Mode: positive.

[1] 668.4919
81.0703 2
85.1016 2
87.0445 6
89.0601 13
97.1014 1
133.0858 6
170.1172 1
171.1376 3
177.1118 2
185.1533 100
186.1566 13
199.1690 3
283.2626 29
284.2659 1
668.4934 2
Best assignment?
Ion C34H70NO11+, likely [M+NH4]+ of C34H66O11; structure open. Likely class: Fatty Acyls. RT = 354 s.
Possible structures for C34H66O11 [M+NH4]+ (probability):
  CCCCCCCCC(=O)OCCOCCOCCOCCOCCOCCOCCOCCOC(=O)CCCCCCCC (0.30)
  CCCCCCCCCC(=O)OCCOCCOCCOCCOCCOCCOCCOCCOC(=O)CCCCCCC (0.05)
  other (0.65)
Peak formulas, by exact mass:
  m/z 668.4934 precursor
  m/z 283.2626 C18H35O2+
  m/z 185.1533 C11H21O2+
  m/z 89.0601 C4H9O2+
  m/z 87.0445 C4H7O2+

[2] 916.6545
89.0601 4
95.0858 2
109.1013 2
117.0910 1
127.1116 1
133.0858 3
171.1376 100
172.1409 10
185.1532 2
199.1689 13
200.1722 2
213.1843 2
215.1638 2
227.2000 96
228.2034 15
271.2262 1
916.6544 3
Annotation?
Ion C46H94NO16+, likely [M+NH4]+ of C46H90O16; structure open. RT = 355 s.
Possible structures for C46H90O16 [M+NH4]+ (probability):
  CCCCCCCCCCCC(=O)OCCOCCOCCOCCOCCOCCOCCOCCOCCOCCOCCOCCOCCOC(=O)CCCCCCC (in silico) (0.22)
  other (0.78)
Peak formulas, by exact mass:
  m/z 916.6544 precursor
  m/z 227.2000 C14H27O2+
  m/z 199.1689 C12H23O2+
  m/z 171.1376 C10H19O2+
  m/z 89.0601 C4H9O2+

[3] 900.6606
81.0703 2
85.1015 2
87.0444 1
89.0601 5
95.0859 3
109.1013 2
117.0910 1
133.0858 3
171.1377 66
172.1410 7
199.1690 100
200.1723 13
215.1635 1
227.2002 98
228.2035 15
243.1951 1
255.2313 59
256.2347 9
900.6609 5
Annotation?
Ion C46H94NO15+, likely [M+NH4]+ of C46H90O15; structure open. Likely class: Glycerolipids. RT = 368 s.
Possible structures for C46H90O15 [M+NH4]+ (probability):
  CCCCCCCCCCCC(=O)OCCOCCOCCOCCOCCOCCOCCOCCOCCOCCOCCOCCOC(=O)CCCCCCCCC (0.48)
  CCCCCCCCCCCCCC(=O)OCCOCCOCCOCCOCCOCCOCCOCCOCCOCCOCCOCCOC(=O)CCCCCCC (in silico) (0.08)
  other (0.44)
Peak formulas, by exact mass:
  m/z 900.6609 precursor
  m/z 255.2313 C16H31O2+
  m/z 227.2002 C14H27O2+
  m/z 199.1690 C12H23O2+
  m/z 171.1377 C10H19O2+
  m/z 89.0601 C4H9O2+

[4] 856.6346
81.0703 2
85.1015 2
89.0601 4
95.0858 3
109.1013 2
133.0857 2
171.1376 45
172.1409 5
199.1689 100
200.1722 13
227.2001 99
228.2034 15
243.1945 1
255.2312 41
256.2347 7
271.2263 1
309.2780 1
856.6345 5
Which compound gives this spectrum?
Ion C44H90NO14+, likely [M+NH4]+ of C44H86O14; structure open. RT = 369 s.
Possible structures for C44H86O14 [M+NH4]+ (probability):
  CCCCCCCCCCCC(=O)OCCOCCOCCOCCOCCOCCOCCOCCOCCOCCOCCOC(=O)CCCCCCCCC (0.25)
  CCCCCCCCCCCCCC(=O)OCCOCCOCCOCCOCCOCCOCCOCCOCCOCCOCCOC(=O)CCCCCCC (in silico) (0.16)
  other (0.59)
Peak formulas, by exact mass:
  m/z 856.6345 precursor
  m/z 255.2312 C16H31O2+
  m/z 227.2001 C14H27O2+
  m/z 199.1689 C12H23O2+
  m/z 171.1376 C10H19O2+
  m/z 89.0601 C4H9O2+

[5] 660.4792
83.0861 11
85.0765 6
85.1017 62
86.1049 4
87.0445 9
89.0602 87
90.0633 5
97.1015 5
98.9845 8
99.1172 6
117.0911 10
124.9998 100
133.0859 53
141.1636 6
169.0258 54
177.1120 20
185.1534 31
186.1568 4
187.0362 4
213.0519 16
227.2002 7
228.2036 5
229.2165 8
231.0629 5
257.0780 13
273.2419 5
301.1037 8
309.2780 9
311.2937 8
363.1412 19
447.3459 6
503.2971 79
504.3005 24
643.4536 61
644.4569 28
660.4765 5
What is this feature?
Ion C32H71NO10P+, likely [M+NH4]+ of C32H67O10P; structure open. RT = 370 s.
Possible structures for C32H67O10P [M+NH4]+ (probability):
  bis[2-[2-(2-decoxyethoxy)ethoxy]ethyl] hydrogen phosphate, CCCCCCCCCCOCCOCCOCCOP(=O)(O)OCCOCCOCCOCCCCCCCCCC (0.38)
  other (0.62)
Peak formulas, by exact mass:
  m/z 660.4765 precursor
  m/z 643.4536 C32H68O10P+ (loss of NH3)
  m/z 503.2971 C22H48O10P+
  m/z 363.1412 C12H28O10P+
  m/z 311.2937 C20H39O2+
  m/z 309.2780 C20H37O2+
  m/z 301.1037 C10H22O8P+
  m/z 273.2419 C16H33O3+
  m/z 257.0780 C8H18O7P+
  m/z 231.0629 C6H16O7P+
  m/z 229.2165 C14H29O2+
  m/z 227.2002 C14H27O2+
  m/z 213.0519 C6H14O6P+
  m/z 185.1534 C11H21O2+
  m/z 169.0258 C4H10O5P+
  m/z 141.1636 C10H21+
  m/z 124.9998 C2H6O4P+
  m/z 117.0911 C6H13O2+
  m/z 99.1172 C7H15+
  m/z 98.9845 H4O4P+
  m/z 97.1015 C7H13+
  m/z 89.0602 C4H9O2+
  m/z 87.0445 C4H7O2+
  m/z 85.1017 C6H13+
  m/z 83.0861 C6H11+

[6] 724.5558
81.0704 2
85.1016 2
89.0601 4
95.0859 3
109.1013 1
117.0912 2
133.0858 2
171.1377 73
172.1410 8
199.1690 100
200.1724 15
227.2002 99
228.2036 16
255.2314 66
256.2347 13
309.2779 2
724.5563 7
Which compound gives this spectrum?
Ion C38H78NO11+, likely [M+NH4]+ of C38H74O11; structure open. Likely class: Glycerolipids. RT = 373 s.
Possible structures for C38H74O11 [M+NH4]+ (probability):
  CCCCCCCCCCCC(=O)OCCOCCOCCOCCOCCOCCOCCOCCOC(=O)CCCCCCCCC (0.48)
  CCCCCCCCCCCCCC(=O)OCCOCCOCCOCCOCCOCCOCCOCCOC(=O)CCCCCCC (in silico) (0.06)
  other (0.46)
Peak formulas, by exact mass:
  m/z 724.5563 precursor
  m/z 255.2314 C16H31O2+
  m/z 227.2002 C14H27O2+
  m/z 199.1690 C12H23O2+
  m/z 171.1377 C10H19O2+

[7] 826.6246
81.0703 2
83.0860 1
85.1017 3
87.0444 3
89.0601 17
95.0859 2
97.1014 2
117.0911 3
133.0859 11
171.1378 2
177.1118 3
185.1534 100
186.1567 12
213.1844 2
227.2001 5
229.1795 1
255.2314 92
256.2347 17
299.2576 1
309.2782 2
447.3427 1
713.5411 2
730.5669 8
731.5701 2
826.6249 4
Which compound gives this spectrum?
Unassigned. RT = 379 s

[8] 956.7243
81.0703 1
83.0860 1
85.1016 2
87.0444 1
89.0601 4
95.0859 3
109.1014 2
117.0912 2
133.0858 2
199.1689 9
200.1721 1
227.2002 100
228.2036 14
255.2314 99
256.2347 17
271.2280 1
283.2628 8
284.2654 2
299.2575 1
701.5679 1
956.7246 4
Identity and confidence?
Ion C50H102NO15+, likely [M+NH4]+ of C50H98O15; structure open. Likely class: Glycerolipids. RT = 407 s.
Possible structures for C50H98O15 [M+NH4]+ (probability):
  CCCCCCCCCCCCCC(=O)OCCOCCOCCOCCOCCOCCOCCOCCOCCOCCOCCOCCOC(=O)CCCCCCCCCCC (in silico) (0.22)
  other (0.78)
Peak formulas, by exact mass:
  m/z 956.7246 precursor
  m/z 283.2628 C18H35O2+
  m/z 255.2314 C16H31O2+
  m/z 227.2002 C14H27O2+
  m/z 199.1689 C12H23O2+
  m/z 89.0601 C4H9O2+

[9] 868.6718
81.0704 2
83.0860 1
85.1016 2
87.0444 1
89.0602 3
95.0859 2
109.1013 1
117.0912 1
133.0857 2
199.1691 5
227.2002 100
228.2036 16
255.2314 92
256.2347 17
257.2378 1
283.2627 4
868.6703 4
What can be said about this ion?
Ion C46H94NO13+, likely [M+NH4]+ of C46H90O13; structure open. Likely class: Glycerolipids. RT = 410 s.
Possible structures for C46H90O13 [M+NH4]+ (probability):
  CCCCCCCCCCCCCC(=O)OCCOCCOCCOCCOCCOCCOCCOCCOCCOCCOC(=O)CCCCCCCCCCC (in silico) (0.22)
  other (0.78)
Peak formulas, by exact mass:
  m/z 868.6703 precursor
  m/z 283.2627 C18H35O2+
  m/z 255.2314 C16H31O2+
  m/z 227.2002 C14H27O2+
  m/z 199.1691 C12H23O2+

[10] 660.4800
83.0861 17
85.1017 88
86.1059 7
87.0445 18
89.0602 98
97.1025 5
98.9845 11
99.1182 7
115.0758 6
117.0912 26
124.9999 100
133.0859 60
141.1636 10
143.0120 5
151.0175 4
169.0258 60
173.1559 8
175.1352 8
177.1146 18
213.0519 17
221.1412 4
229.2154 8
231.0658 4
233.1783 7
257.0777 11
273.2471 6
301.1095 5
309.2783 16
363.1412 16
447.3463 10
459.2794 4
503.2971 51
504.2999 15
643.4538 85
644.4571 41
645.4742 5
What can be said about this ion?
Ion C32H71NO10P+, likely [M+NH4]+ of C32H67O10P; structure open. RT = 414 s.
Possible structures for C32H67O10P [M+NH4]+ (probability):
  bis[2-[2-(2-decoxyethoxy)ethoxy]ethyl] hydrogen phosphate, CCCCCCCCCCOCCOCCOCCOP(=O)(O)OCCOCCOCCOCCCCCCCCCC (0.38)
  other (0.62)
Peak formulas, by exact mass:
  m/z 643.4538 C32H68O10P+ (loss of NH3)
  m/z 503.2971 C22H48O10P+
  m/z 363.1412 C12H28O10P+
  m/z 309.2783 C20H37O2+
  m/z 257.0777 C8H18O7P+
  m/z 229.2154 C14H29O2+
  m/z 213.0519 C6H14O6P+
  m/z 169.0258 C4H10O5P+
  m/z 141.1636 C10H21+
  m/z 124.9999 C2H6O4P+
  m/z 117.0912 C6H13O2+
  m/z 115.0758 C6H11O2+
  m/z 98.9845 H4O4P+
  m/z 89.0602 C4H9O2+
  m/z 87.0445 C4H7O2+
  m/z 85.1017 C6H13+
  m/z 83.0861 C6H11+

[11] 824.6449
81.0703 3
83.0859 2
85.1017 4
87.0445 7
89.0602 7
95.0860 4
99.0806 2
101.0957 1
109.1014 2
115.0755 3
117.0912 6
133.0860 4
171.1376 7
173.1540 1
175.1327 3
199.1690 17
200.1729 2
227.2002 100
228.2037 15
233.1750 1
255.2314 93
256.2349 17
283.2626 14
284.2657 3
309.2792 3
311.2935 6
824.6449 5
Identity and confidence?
Ion C44H90NO12+, likely [M+NH4]+ of C44H86O12; structure open. Likely class: Glycerolipids. RT = 415 s.
Possible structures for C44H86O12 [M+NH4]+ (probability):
  CCCCCCCCCCCCCC(=O)OCCOCCOCCOCCOCCOCCOCCOCCOCCOC(=O)CCCCCCCCCCC (in silico) (0.21)
  other (0.79)
Peak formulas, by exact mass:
  m/z 824.6449 precursor
  m/z 311.2935 C20H39O2+
  m/z 283.2626 C18H35O2+
  m/z 255.2314 C16H31O2+
  m/z 227.2002 C14H27O2+
  m/z 199.1690 C12H23O2+
  m/z 171.1376 C10H19O2+
  m/z 117.0912 C6H13O2+
  m/z 87.0445 C4H7O2+

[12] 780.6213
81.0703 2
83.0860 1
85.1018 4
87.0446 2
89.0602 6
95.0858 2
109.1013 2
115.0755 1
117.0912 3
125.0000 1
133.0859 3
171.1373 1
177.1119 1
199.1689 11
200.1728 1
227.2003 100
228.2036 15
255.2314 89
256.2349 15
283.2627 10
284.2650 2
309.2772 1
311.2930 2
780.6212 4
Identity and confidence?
Ion C42H86NO11+, likely [M+NH4]+ of C42H82O11; structure open. Likely class: Glycerolipids. RT = 416 s.
Possible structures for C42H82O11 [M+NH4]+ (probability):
  CCCCCCCCCCCCCC(=O)OCCOCCOCCOCCOCCOCCOCCOCCOC(=O)CCCCCCCCCCC (in silico) (0.21)
  other (0.79)
Peak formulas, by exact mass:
  m/z 780.6212 precursor
  m/z 283.2627 C18H35O2+
  m/z 255.2314 C16H31O2+
  m/z 227.2003 C14H27O2+
  m/z 199.1689 C12H23O2+

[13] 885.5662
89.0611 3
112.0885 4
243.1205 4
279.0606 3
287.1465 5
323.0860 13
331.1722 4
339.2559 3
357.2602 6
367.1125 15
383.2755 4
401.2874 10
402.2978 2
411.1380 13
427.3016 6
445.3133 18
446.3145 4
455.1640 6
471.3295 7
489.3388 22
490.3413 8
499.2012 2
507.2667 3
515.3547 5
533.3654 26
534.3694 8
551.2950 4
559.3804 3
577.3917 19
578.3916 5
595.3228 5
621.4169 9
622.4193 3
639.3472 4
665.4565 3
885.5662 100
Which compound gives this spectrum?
No annotation. RT = 433 s

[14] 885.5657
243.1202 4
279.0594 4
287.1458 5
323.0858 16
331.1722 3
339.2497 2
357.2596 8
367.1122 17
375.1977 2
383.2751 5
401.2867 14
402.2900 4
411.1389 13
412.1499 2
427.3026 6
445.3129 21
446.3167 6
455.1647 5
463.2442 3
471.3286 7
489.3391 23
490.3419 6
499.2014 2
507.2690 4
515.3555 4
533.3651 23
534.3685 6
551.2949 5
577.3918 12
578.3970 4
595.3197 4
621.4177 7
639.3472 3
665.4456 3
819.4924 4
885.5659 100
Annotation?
Not annotated. RT = 451 s

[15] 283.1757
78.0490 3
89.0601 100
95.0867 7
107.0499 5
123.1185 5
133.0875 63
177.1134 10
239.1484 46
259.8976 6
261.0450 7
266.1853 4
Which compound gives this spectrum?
The ion is C12H27O7+. Likely class: Organooxygen compounds. Possibly formed in the source. RT = 520 s.
Peak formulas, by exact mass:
  m/z 239.1484 C10H23O6+ (loss of C2H4O)
  m/z 107.0499 C7H7O+
  m/z 89.0601 C4H9O2+

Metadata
Listed for the study as a whole: Homo sapiens, environmental samples
Instrument: Orbitrap (Q-Exactive)
Preparation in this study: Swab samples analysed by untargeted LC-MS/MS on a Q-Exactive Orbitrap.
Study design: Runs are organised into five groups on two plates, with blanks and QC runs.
Material: swab
